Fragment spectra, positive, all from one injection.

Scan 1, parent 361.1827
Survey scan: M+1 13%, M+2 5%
60.0557 9
70.0650 100 C4H8N+
71.0491 5 C4H7O+
78.9437 3
84.0448 3
92.8845 3
112.0870 15 C5H10N3+
115.0868 3 C5H11N2O+
154.0984 3
157.1087 4 C6H13N4O+
169.1085 7 C7H13N4O+ (loss of C6H12N2O5)
215.1146 8
232.1408 8 C8H18N5O3+ (loss of C5H7NO3)
344.0976 3
344.1573 8
361.1846 15 C13H25N6O6+ (precursor)
Call: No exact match. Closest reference: Arg-gly-asp, N=C(N)NCCCC(N)C(=O)NCC(=O)NC(CC(=O)O)C(=O)O ([M+H]+ 347.1674), shifted by +14.0157 (+CH2). Likely C13H24N6O6, observed as [M+H]+. Suggests one more CH2 (methylated form or homolog). The scaffold is a hypothesis. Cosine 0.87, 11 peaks. Retention time: 897 s. Energy setting: 50.

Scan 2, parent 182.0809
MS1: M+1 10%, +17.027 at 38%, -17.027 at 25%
91.0543 68 C7H7+ benzyl/tropylium
95.0487 54 C6H7O+ (loss of C3H5NO2)
119.0489 63 C8H7O+ (loss of CH5NO2)
123.0440 95 C7H7O2+ (loss of C2H5NO)
136.0759 100 C8H10NO+ tyrosine immonium
152.0012 43
Call: Tyrosine, C9H11NO3, [M+H]+, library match (level 2). SMILES NC(Cc1ccc(O)cc1)C(=O)O. (Organic acids and derivatives > Carboxylic acids and derivatives). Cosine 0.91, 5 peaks. Retention time: 896 s. Energy setting: 50.

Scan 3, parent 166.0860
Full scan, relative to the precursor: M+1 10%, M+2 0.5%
103.0541 16 C8H7+ (loss of CH5NO2)
120.0807 100 C8H10N+ (loss of CH2O2)
Call: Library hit: Phenylalanine; C9H11NO2; [M+H]+; NC(Cc1ccccc1)C(=O)O. No standard was run, so an isomer is possible. Retention time: 897 s. Energy setting: 50.

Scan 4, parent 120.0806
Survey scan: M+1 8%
42.0336 1
56.0495 7 C3H6N+ (loss of C5H4)
74.0600 6
77.0385 2
91.0540 5 C7H7+ (loss of CH3N)
93.0699 9 C7H9+ (loss of HCN)
95.0489 2
102.0544 2
103.0541 46 C8H7+ (loss of NH3)
105.0446 2
120.0807 100 C8H10N+ (precursor)
Call: The ion is C8H10N+. May be an in-source fragment. Retention time: 896 s. Energy setting: 50.

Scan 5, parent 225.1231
58.0652 92 C3H8N+ (loss of C8H9NO3)
84.0445 100 C4H6NO+ (loss of C7H11NO2)
86.0603 30 C4H8NO+ (loss of C7H9NO2)
86.0966 37 C5H12N+ (loss of C6H5NO3)
111.0548 32 C5H7N2O+ (loss of C6H10O2)
168.0688 46
184.9279 26
225.1265 49
Call: The ion is C11H17N2O3+. Retention time: 898 s. Energy setting: 50.

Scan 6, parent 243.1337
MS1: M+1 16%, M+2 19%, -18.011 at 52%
64.9684 12
83.0402 11
84.0808 52 C5H10N+ (loss of C6H9NO4)
86.0964 25 C5H12N+ (loss of C6H7NO4)
98.0605 11 C5H8NO+ (loss of C6H11NO3)
98.0964 100 C6H12N+ (loss of C5H7NO4)
Call: The ion is C11H19N2O4+. Retention time: 898 s. Energy setting: 50.

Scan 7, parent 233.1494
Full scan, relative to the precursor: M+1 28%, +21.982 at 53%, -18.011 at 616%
53.0309 11
56.0493 18 C3H6N+ (loss of C7H15NO4)
60.0558 28
70.0651 100 C4H8N+ (loss of C6H13NO4)
71.0198 11
71.0686 65
74.0599 39 C3H8NO+ (loss of C7H13NO3)
84.0808 40 C5H10N+ (loss of C5H11NO4)
86.0963 31 C5H12N+ (loss of C5H9NO4)
Call: C10H21N2O4+; most likely C10H20N2O4 as [M+H]+. No structure assigned. Likely class: Carboxylic acids and derivatives. Retention time: 898 s. Energy setting: 50.

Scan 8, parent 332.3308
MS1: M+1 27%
58.0650 38 C3H8N+
84.0807 9 C5H10N+
91.0542 100 C7H7+
129.1024 10
200.1890 4
240.2679 24 C16H34N+ (loss of C7H8)
332.3306 30 C23H42N+ (precursor)
Call: The ion is C23H42N+. Retention time: 899 s. Energy setting: 50.

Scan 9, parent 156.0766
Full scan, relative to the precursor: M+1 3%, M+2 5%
68.0492 4 C4H6N+ (loss of C2H4N2O2)
83.0605 12 C4H7N2+ (loss of C2H3NO2)
86.0966 4
93.0448 8 C5H5N2+ (loss of CH5NO2)
95.0601 7 C5H7N2+ (loss of CH3NO2)
100.0701 3
110.0712 100 C5H8N3+ histidine immonium
156.0763 7 C6H10N3O2+ (precursor)
Call: histidine, C6H9N3O2, [M+H]+, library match (level 2). SMILES NC(Cc1cnc[nH]1)C(=O)O. Belongs to Organic acids and derivatives > Carboxylic acids and derivatives. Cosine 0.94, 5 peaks. Retention time: 896 s. Energy setting: 50.

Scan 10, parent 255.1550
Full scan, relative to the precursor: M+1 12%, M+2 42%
56.0494 19 C3H6N+ (loss of C6H17NO6)
57.0336 13 C3H5O+ (loss of C6H18N2O5)
69.9981 8
84.0755 8
84.0806 44 C5H10N+ (loss of C4H13NO6)
86.0963 20 C5H12N+ (loss of C4H11NO6)
104.0707 31 C4H10NO2+ (loss of C5H13NO4)
116.0705 12 C5H10NO2+ (loss of C4H13NO4)
122.0811 48 C4H12NO3+ (loss of C5H11NO3)
126.0552 19 C6H8NO2+ (loss of C3H15NO4)
133.8341 8
134.0811 100 C5H12NO3+ (loss of C4H11NO3)
191.9589 8
Call: C9H23N2O6+; most likely C9H22N2O6 as [M+H]+. No structure assigned. Retention time: 899 s. Energy setting: 50.
Candidates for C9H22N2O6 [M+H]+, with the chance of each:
OCC(CO)(CO)NCNC(CO)(CO)CO (in silico) (21%)
none of these (79%)

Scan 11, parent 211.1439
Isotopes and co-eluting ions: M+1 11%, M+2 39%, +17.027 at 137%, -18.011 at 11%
70.0652 100 C4H8N+ (loss of C7H11NO2)
72.0808 36 C4H10N+ (loss of C7H9NO2)
74.0122 17
84.8786 17
98.0600 81 C5H8NO+ (loss of C6H11NO)
111.0553 33 C5H7N2O+ (loss of C6H12O)
161.1929 19
Call: The ion is C11H19N2O2+. Retention time: 898 s. Energy setting: 50.

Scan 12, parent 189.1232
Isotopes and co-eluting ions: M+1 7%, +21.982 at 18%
49.9587 32
72.0809 100 C4H10N+ (loss of C4H7NO3)
86.0965 100 C5H12N+ (loss of C3H5NO3)
181.1355 30
Call: The ion is C8H17N2O3+. Likely class: Carboxylic acids and derivatives. May be an in-source fragment. Retention time: 899 s. Energy setting: 50.

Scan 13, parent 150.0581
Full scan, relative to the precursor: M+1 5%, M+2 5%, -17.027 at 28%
56.0494 100 C3H6N+ (loss of C2H6O2S)
61.0106 72 C2H5S+ (loss of C3H7NO2)
72.9276 6
87.0265 8
102.0551 20 C4H8NO2+ (loss of CH4S)
104.0528 34 C4H10NS+ (loss of CH2O2)
133.0321 18 C5H9O2S+ (loss of NH3)
Call: [M+H]+ of Methionine (C5H11NO2S); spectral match. CSCCC(N)C(=O)O. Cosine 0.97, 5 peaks. Retention time: 897 s. Energy setting: 50.

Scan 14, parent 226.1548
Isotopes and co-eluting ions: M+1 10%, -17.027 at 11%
64.9868 15
68.9824 15
70.0651 55 C4H8N+ (loss of C7H12N2O2)
84.0808 24 C5H10N+ (loss of C6H10N2O2)
125.0710 68 C6H9N2O+ (loss of C5H11NO)
170.1563 15
209.1283 100 C11H17N2O2+ (loss of NH3)
226.1565 21 C11H20N3O2+ (precursor)
Call: C11H20N3O2+; most likely C11H19N3O2 as [M+H]+. No structure assigned. Likely class: Carboxylic acids and derivatives. Retention time: 898 s. Energy setting: 50.
Candidates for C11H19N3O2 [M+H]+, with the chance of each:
NCCCCC1NC(=O)C2CCCN2C1=O (30%)
none of these (70%)

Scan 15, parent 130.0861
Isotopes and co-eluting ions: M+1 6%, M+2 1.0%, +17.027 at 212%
56.0495 4
70.0651 3
84.0444 11 C4H6NO+ (loss of C2H6O)
84.0807 100 C5H10N+ (loss of CH2O2)
130.0862 23 C6H12NO2+ (precursor)
Call: The ion is C6H12NO2+. Likely class: Carboxylic acids and derivatives. May be an in-source fragment. Retention time: 899 s. Energy setting: 50.

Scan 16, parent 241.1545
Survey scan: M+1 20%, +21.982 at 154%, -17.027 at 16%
70.0651 48 C4H8N+ (loss of C8H13NO3)
72.0807 100 C4H10N+ (loss of C8H11NO3)
82.0652 37 C5H8N+ (loss of C7H13NO3)
84.0808 30 C5H10N+ (loss of C7H11NO3)
86.0963 47 C5H12N+ (loss of C7H9NO3)
241.1564 26 C12H21N2O3+ (precursor)
Call: C12H21N2O3+; most likely C12H20N2O3 as [M+H]+. No structure assigned. Retention time: 898 s. Energy setting: 50.

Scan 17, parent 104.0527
56.0494 100 C3H6N+ (loss of CH4S)
58.0651 8 C3H8N+ (loss of CH2S)
61.0106 62 C2H5S+ (loss of C2H5N)
74.0598 5
Call: The ion is C4H10NS+. May be an in-source fragment. Retention time: 897 s. Energy setting: 50.

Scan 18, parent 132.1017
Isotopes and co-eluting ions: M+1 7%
41.0385 5 C3H5+ (loss of C3H9NO2)
44.0494 12 C2H6N+ (loss of C4H8O2)
56.0495 6
57.0334 21
58.0288 4
68.0495 4
69.0698 8 C5H9+ (loss of CH5NO2)
84.0442 4
86.0598 8
86.0964 100 C5H12N+ (loss of CH2O2)
Call: Tentative: Leucine (C6H13NO2, [M+H]+), CC(C)CC(N)C(=O)O, or a close isomer. The isomer Norleucine (CCCCC(N)C(=O)O) fits about as well. (Organic acids and derivatives > Carboxylic acids and derivatives). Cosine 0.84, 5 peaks. Retention time: 897 s. Energy setting: 50.

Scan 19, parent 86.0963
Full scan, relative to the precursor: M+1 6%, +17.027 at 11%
41.0385 6 C3H5+ (loss of C2H7N)
42.0337 1
43.0541 5 C3H7+ (loss of C2H5N)
44.0494 16 C2H6N+ (loss of C3H6)
57.0572 1
58.0649 1 C3H8N+ (loss of C2H4)
69.0698 9 C5H9+ (loss of NH3)
86.0963 100 C5H12N+ (precursor)
Call: The ion is C5H12N+. May be an in-source fragment. Retention time: 899 s. Energy setting: 50.

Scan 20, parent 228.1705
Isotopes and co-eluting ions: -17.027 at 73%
53.9897 36
64.9880 31
70.0651 86 C4H8N+ (loss of C7H14N2O2)
84.0809 92 C5H10N+ (loss of C6H12N2O2)
93.9743 33
99.0919 55 C5H11N2+ (loss of C6H11NO2)
127.0869 53 C6H11N2O+ (loss of C5H11NO)
137.1045 34
171.9995 33
183.1495 44 C10H19N2O+ (loss of CH3NO)
211.1437 100 C11H19N2O2+ (loss of NH3)
223.0855 34
Call: The ion is C11H22N3O2+. Retention time: 898 s. Energy setting: 50.

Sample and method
Source: Escherichia coli
Instrument: Thermo Orbitrap Exploris 240
Treatment: untreated growth control
Time: 2 h
Material: culture supernatant
Strain: clinical isolate
Sample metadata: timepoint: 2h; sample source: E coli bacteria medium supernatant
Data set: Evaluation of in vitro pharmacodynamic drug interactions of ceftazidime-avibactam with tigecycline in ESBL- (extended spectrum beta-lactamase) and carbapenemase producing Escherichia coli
